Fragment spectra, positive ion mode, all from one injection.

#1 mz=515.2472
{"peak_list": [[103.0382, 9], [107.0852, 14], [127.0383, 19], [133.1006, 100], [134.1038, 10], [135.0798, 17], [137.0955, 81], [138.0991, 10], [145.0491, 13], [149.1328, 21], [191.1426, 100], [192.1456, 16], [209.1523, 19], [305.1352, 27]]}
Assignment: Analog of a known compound (CC1=C(C=CC(C)OC2OC(CO)C(O)C(O)C2OC2OCC(O)(CO)C2O)C(C)(C)CC(=O)C1); mass difference +12.0000, +C. Ion C25H39O11+, neutral C25H38O11. The scaffold is a hypothesis. Retention 3.8 min.
Peak formulas, by exact mass: m/z 107.0852 C8H11+; m/z 133.1006 C10H13+; m/z 135.0798 C9H11O+; m/z 137.0955 C9H13O+; m/z 145.0491 C6H9O4+; m/z 149.1328 C11H17+; m/z 191.1426 C13H19O+; m/z 209.1523 C13H21O2+

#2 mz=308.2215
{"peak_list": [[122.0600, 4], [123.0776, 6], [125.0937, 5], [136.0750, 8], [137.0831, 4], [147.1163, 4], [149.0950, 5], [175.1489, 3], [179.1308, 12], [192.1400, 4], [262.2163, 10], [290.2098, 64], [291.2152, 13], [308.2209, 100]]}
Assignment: C18H30NO3+; most likely C18H29NO3 as [M+H]+. No structure assigned. Retention 4.3 min.
Peak formulas, by exact mass: m/z 122.0600 C7H8NO+; m/z 136.0750 C8H10NO+; m/z 147.1163 C11H15+; m/z 149.0950 C10H13O+; m/z 175.1489 C13H19+; m/z 262.2163 C17H28NO+; m/z 290.2098 C18H28NO2+; m/z 308.2209 precursor

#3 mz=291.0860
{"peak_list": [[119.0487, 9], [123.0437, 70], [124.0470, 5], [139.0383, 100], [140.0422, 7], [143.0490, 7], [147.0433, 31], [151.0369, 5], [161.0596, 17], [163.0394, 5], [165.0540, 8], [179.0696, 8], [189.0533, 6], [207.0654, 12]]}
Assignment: Level 2: epicatechin | C15H14O6 | [M+H]+ | Oc1cc(O)c2c(c1)OC(c1ccc(O)c(O)c1)C(O)C2 Ambiguous: 3`,4,4`,5,7-Pentahydroxyflavan (Oc1cc(O)c2c(c1)OC(c1ccc(O)c(O)c1)CC2O) fits too. Belongs to Phenylpropanoids and polyketides / Flavonoids. Retention 1.6 min.
Peak formulas, by exact mass: m/z 119.0487 C8H7O+; m/z 123.0437 C7H7O2+; m/z 139.0383 C7H7O3+; m/z 143.0490 C10H7O+; m/z 147.0433 C9H7O2+; m/z 151.0369 C8H7O3+; m/z 161.0596 C10H9O2+; m/z 163.0394 C9H7O3+; m/z 165.0540 C9H9O3+; m/z 179.0696 C10H11O3+; m/z 189.0533 C11H9O3+; m/z 207.0654 C11H11O4+

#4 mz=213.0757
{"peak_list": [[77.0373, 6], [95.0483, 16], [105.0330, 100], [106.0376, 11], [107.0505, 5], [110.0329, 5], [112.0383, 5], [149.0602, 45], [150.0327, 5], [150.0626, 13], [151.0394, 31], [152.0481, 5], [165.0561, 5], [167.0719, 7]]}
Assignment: C10H13O5+; most likely C10H12O5 as [M+H]+. No structure assigned. Retention 0.9 min.
Peak formulas, by exact mass: m/z 77.0373 C6H5+; m/z 95.0483 C6H7O+; m/z 105.0330 C7H5O+; m/z 107.0505 C7H7O+; m/z 149.0602 C9H9O2+; m/z 151.0394 C8H7O3+

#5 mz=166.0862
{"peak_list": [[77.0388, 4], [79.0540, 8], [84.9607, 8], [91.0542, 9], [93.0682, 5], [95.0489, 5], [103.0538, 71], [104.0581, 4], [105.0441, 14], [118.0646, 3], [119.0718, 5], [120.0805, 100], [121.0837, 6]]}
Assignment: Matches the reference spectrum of Phenylalanine. Formula C9H11NO2, ion [M+H]+, structure NC(Cc1ccccc1)C(=O)O. Compound class: Organic acids and derivatives / Carboxylic acids and derivatives. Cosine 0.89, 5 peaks. Retention 0.5 min.
Peak formulas, by exact mass: m/z 79.0540 C6H7+ (piece *c1ccccc1); m/z 91.0542 C7H7+ benzyl/tropylium; m/z 93.0682 C7H9+ (piece *Cc1ccccc1); m/z 103.0538 C8H7+; m/z 120.0805 C8H10N+ phenylalanine immonium

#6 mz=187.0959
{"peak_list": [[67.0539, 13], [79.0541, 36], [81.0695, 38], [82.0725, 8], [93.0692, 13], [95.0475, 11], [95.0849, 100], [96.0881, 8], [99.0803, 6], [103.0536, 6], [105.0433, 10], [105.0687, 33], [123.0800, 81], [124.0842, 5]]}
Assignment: C9H15O4+; most likely C9H14O4 as [M+H]+. No structure assigned. Retention 2.6 min.
Peak formulas, by exact mass: m/z 67.0539 C5H7+; m/z 79.0541 C6H7+; m/z 81.0695 C6H9+; m/z 93.0692 C7H9+; m/z 95.0475 C6H7O+; m/z 95.0849 C7H11+; m/z 99.0803 C6H11O+; m/z 103.0536 C8H7+; m/z 105.0687 C8H9+; m/z 123.0800 C8H11O+

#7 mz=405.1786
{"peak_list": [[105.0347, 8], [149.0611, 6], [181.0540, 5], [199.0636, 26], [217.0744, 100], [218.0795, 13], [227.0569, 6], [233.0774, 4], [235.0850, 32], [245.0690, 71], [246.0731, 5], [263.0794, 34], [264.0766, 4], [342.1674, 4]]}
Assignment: No annotation. Retention 1.0 min.

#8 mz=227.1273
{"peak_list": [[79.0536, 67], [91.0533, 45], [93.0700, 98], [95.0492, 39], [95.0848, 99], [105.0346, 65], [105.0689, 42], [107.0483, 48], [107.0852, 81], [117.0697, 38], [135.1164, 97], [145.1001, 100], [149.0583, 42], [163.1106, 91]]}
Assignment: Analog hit: Dihydroactinidiolide | CC1(C)CCCC2(C)OC(=O)C=C12 | [M+H]+ | delta +46.0055 | +CH2O2. Likely C12H18O4, observed as [M+H]+. The formula is firmer than the structure. Retention 4.1 min.
Peak formulas, by exact mass: m/z 79.0536 C6H7+; m/z 91.0533 C7H7+; m/z 93.0700 C7H9+; m/z 95.0492 C6H7O+; m/z 95.0848 C7H11+; m/z 105.0689 C8H9+; m/z 107.0483 C7H7O+; m/z 107.0852 C8H11+; m/z 117.0697 C9H9+; m/z 135.1164 C10H15+; m/z 145.1001 C11H13+; m/z 149.0583 C9H9O2+; m/z 163.1106 C11H15O+

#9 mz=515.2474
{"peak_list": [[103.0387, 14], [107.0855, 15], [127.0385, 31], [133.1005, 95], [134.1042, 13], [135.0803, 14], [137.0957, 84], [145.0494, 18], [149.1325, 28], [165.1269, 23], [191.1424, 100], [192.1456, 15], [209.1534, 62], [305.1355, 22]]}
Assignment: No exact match. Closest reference: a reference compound, CC1=C(C=CC(C)OC2OC(CO)C(O)C(O)C2OC2OCC(O)(CO)C2O)C(C)(C)CC(=O)C1 ([M+H]+ 503.2487), shifted by +12.0000 (+C). Likely C25H38O11, observed as [M+H]+. The formula is firmer than the structure. Retention 3.8 min.
Peak formulas, by exact mass: m/z 107.0855 C8H11+; m/z 133.1005 C10H13+; m/z 135.0803 C9H11O+; m/z 137.0957 C9H13O+; m/z 145.0494 C6H9O4+; m/z 149.1325 C11H17+; m/z 191.1424 C13H19O+; m/z 209.1534 C13H21O2+

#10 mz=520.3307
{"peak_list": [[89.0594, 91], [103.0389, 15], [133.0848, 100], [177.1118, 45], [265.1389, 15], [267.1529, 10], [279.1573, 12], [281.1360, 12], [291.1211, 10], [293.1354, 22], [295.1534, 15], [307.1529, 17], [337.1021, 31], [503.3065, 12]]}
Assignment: Best structure, with high confidence: undecaethylene glycol, OCCOCCOCCOCCOCCOCCOCCOCCOCCOCCOCCO (C22H46O12, [M+NH4]+). Retention 3.2 min.
Peak formulas, by exact mass: m/z 89.0594 C4H9O2+ (piece *CCOCCO); m/z 103.0389 C4H7O3+; m/z 133.0848 C6H13O3+ (piece *CCOCCOCCO); m/z 177.1118 C8H17O4+ (piece *CCOCCOCCOCCO); m/z 279.1573 C16H23O4+; m/z 281.1360 C15H21O5+; m/z 503.3065 C22H47O12+
Structure candidates for C22H46O12 [M+NH4]+, most likely first: 90% undecaethylene glycol, OCCOCCOCCOCCOCCOCCOCCOCCOCCOCCOCCO; 10% none of these

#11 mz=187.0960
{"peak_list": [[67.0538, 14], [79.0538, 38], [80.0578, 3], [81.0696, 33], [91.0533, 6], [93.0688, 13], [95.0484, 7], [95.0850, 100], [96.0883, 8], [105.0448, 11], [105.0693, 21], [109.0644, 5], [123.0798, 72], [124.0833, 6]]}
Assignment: C9H15O4+; most likely C9H14O4 as [M+H]+. No structure assigned. Retention 2.6 min.
Peak formulas, by exact mass: m/z 67.0538 C5H7+; m/z 79.0538 C6H7+; m/z 81.0696 C6H9+; m/z 91.0533 C7H7+; m/z 93.0688 C7H9+; m/z 95.0484 C6H7O+; m/z 95.0850 C7H11+; m/z 105.0693 C8H9+; m/z 109.0644 C7H9O+; m/z 123.0798 C8H11O+

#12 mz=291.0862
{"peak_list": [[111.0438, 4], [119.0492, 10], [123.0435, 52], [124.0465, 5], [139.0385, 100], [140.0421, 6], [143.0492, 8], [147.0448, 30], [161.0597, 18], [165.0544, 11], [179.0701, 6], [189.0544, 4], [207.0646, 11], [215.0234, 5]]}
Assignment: [M+H]+, C15H14O6, Oc1cc(O)c2c(c1)OC(c1ccc(O)c(O)c1)C(O)C2, epicatechin [level 2] The isomer 3`,4,4`,5,7-Pentahydroxyflavan (Oc1cc(O)c2c(c1)OC(c1ccc(O)c(O)c1)CC2O) fits about as well. Retention 1.4 min.
Peak formulas, by exact mass: m/z 111.0438 C6H7O2+; m/z 119.0492 C8H7O+; m/z 123.0435 C7H7O2+; m/z 139.0385 C7H7O3+; m/z 143.0492 C10H7O+; m/z 147.0448 C9H7O2+; m/z 161.0597 C10H9O2+; m/z 165.0544 C9H9O3+; m/z 179.0701 C10H11O3+; m/z 189.0544 C11H9O3+; m/z 207.0646 C11H11O4+

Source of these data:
Organism or sample type: Homo sapiens
Acquired on: maXis
Preparation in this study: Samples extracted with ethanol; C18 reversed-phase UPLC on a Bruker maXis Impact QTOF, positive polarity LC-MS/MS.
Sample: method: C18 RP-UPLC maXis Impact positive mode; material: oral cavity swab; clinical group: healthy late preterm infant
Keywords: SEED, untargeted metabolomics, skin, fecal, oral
